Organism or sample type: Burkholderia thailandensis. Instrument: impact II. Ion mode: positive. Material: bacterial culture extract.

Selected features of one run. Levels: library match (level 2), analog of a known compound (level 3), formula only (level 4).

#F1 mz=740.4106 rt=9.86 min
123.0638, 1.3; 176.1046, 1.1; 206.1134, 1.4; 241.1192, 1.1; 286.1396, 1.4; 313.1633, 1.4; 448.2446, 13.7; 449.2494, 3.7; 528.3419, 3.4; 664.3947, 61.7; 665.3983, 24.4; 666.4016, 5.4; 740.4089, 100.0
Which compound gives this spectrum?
Not annotated.

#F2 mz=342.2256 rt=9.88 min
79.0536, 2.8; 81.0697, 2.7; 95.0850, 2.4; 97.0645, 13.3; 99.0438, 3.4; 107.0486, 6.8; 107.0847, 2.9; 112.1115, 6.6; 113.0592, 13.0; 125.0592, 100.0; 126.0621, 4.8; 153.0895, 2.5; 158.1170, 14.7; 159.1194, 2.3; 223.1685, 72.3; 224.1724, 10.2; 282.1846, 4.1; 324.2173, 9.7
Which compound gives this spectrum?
Composition C18H32NO5+; not identified further. (p = 0.95).
Peak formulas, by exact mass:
- 223.1685 C14H23O2+
- 158.1170 C8H16NO2+
- 125.0592 C7H9O2+
- 113.0592 C6H9O2+
- 112.1115 C7H14N+
- 107.0486 C7H7O+
- 97.0645 C6H9O+

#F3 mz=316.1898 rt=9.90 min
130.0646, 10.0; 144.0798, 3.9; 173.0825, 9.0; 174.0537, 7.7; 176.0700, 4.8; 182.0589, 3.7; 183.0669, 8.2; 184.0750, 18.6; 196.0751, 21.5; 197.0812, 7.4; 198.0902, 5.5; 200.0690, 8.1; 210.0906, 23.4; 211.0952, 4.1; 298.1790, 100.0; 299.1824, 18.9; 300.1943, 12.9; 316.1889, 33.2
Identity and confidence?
C19H26NO3+; most likely C19H25NO3 as [M+H]+. No structure assigned. (p = 0.85).
Peak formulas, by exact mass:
- 316.1889 C19H26NO3+ (precursor)
- 298.1790 C19H24NO2+
- 200.0690 C12H10NO2+
- 198.0902 C13H12NO+
- 184.0750 C12H10NO+
- 176.0700 C10H10NO2+
- 174.0537 C10H8NO2+
- 130.0646 C9H8N+

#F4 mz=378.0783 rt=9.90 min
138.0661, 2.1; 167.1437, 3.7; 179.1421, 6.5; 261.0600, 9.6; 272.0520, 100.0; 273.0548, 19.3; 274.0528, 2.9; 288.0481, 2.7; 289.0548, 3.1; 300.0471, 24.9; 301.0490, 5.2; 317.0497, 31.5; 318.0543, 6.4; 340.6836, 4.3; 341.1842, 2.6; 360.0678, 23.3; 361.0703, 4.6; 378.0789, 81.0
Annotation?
Unassigned.

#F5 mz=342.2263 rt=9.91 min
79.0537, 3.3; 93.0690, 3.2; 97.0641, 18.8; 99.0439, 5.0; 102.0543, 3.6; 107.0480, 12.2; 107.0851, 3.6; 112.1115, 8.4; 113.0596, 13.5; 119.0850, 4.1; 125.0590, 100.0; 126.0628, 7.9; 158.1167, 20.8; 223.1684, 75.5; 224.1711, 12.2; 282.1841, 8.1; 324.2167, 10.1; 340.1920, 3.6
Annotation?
Composition C18H32NO5+; not identified further. (p = 0.95).
Peak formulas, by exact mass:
- 324.2167 C18H30NO4+
- 223.1684 C14H23O2+
- 158.1167 C8H16NO2+
- 125.0590 C7H9O2+
- 119.0850 C9H11+
- 113.0596 C6H9O2+
- 112.1115 C7H14N+
- 107.0480 C7H7O+
- 99.0439 C5H7O2+
- 97.0641 C6H9O+

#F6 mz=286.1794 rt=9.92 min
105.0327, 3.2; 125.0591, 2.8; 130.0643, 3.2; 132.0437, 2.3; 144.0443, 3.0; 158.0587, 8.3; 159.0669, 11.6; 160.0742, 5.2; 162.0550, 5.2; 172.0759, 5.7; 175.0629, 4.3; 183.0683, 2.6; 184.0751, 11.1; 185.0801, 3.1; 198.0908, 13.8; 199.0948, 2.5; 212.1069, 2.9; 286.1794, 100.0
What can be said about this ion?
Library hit: CCCCCC=CCc1c(C)c(O)c2ccccc2[n+]1[O-]; C18H23NO2; [M+H]+.
Peak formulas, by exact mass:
- 286.1794 C18H24NO2+ (precursor)
- 212.1069 C14H14NO+
- 198.0908 C13H12NO+
- 184.0751 C12H10NO+
- 175.0629 C10H9NO2+•
- 172.0759 C11H10NO+
- 162.0550 C9H8NO2+
- 160.0742 C10H10NO+
- 159.0669 C10H9NO+•
- 158.0587 C10H8NO+
- 144.0443 C9H6NO+
- 132.0437 C8H6NO+
- 130.0643 C9H8N+

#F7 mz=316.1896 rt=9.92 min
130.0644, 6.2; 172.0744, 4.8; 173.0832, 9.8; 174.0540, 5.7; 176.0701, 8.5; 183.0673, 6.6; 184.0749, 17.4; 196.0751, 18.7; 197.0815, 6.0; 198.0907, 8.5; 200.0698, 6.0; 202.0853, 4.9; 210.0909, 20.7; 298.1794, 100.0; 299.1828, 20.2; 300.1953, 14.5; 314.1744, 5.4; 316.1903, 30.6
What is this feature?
C19H26NO3+; most likely C19H25NO3 as [M+H]+. No structure assigned. (p = 0.85).
Peak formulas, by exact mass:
- 316.1903 C19H26NO3+ (precursor)
- 298.1794 C19H24NO2+
- 202.0853 C12H12NO2+
- 200.0698 C12H10NO2+
- 198.0907 C13H12NO+
- 184.0749 C12H10NO+
- 176.0701 C10H10NO2+
- 174.0540 C10H8NO2+
- 172.0744 C11H10NO+
- 130.0644 C9H8N+

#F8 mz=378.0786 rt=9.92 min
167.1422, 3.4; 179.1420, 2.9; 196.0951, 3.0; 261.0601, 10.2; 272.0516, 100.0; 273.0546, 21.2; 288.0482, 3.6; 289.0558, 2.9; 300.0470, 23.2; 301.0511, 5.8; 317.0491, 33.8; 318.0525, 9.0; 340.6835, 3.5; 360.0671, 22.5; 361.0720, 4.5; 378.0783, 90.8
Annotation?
No confident match or formula.

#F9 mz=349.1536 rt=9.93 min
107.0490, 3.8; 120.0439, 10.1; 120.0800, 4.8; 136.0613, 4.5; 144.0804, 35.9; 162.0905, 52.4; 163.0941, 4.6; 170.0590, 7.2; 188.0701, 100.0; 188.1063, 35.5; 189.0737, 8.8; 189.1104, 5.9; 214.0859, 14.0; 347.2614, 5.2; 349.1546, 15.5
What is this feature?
C21H21N2O3+; most likely C21H20N2O3 as [M+H]+. No structure assigned. (p = 0.71).
Peak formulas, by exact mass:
- 349.1546 C21H21N2O3+ (precursor)
- 214.0859 C13H12NO2+
- 188.1063 C12H14NO+
- 188.0701 C11H10NO2+
- 170.0590 C11H8NO+
- 162.0905 C10H12NO+
- 144.0804 C10H10N+
- 120.0800 C8H10N+
- 120.0439 C7H6NO+

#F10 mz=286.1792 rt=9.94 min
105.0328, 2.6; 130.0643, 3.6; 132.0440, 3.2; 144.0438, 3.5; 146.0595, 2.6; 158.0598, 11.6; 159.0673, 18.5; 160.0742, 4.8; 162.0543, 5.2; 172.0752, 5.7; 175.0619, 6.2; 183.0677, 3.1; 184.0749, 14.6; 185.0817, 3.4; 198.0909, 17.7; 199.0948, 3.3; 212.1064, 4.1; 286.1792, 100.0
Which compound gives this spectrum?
Level 2: C18H23NO2 | [M+H]+ | Oc1c(C)c(CC=CCCCCC)[n+]([O-])c2ccccc12.
Peak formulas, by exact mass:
- 286.1792 C18H24NO2+ (precursor)
- 212.1064 C14H14NO+
- 198.0909 C13H12NO+
- 184.0749 C12H10NO+
- 183.0677 C12H9NO+•
- 175.0619 C10H9NO2+•
- 172.0752 C11H10NO+
- 162.0543 C9H8NO2+
- 160.0742 C10H10NO+
- 159.0673 C10H9NO+•
- 158.0598 C10H8NO+
- 146.0595 C9H8NO+
- 144.0438 C9H6NO+
- 132.0440 C8H6NO+
- 130.0643 C9H8N+

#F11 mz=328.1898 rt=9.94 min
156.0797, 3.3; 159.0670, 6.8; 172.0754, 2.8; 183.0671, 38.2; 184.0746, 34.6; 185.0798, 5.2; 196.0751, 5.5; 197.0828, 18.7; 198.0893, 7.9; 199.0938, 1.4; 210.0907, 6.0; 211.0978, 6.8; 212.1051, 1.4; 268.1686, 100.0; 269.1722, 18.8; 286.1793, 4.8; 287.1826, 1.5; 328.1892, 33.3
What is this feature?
The ion is best explained as C20H26NO3+.
Peak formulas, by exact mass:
- 328.1892 C20H26NO3+ (precursor)
- 286.1793 C18H24NO2+
- 268.1686 C18H22NO+
- 210.0907 C14H12NO+
- 197.0828 C13H11NO+•
- 196.0751 C13H10NO+
- 184.0746 C12H10NO+
- 183.0671 C12H9NO+•

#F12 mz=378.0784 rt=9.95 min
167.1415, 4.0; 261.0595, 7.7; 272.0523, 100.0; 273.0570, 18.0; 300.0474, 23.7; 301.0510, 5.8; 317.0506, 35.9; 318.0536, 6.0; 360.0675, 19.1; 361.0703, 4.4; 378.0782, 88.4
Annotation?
Formula C15H17NO9 ([M+Na]+), rings plus double bonds: 8. No structure assigned.
Peak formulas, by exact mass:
- 378.0782 C15H17NNaO9+ (precursor)
- 360.0675 C15H15NNaO8+
- 300.0474 C13H11NNaO6+
- 272.0523 C12H11NNaO5+
- 261.0595 C10H13O8+
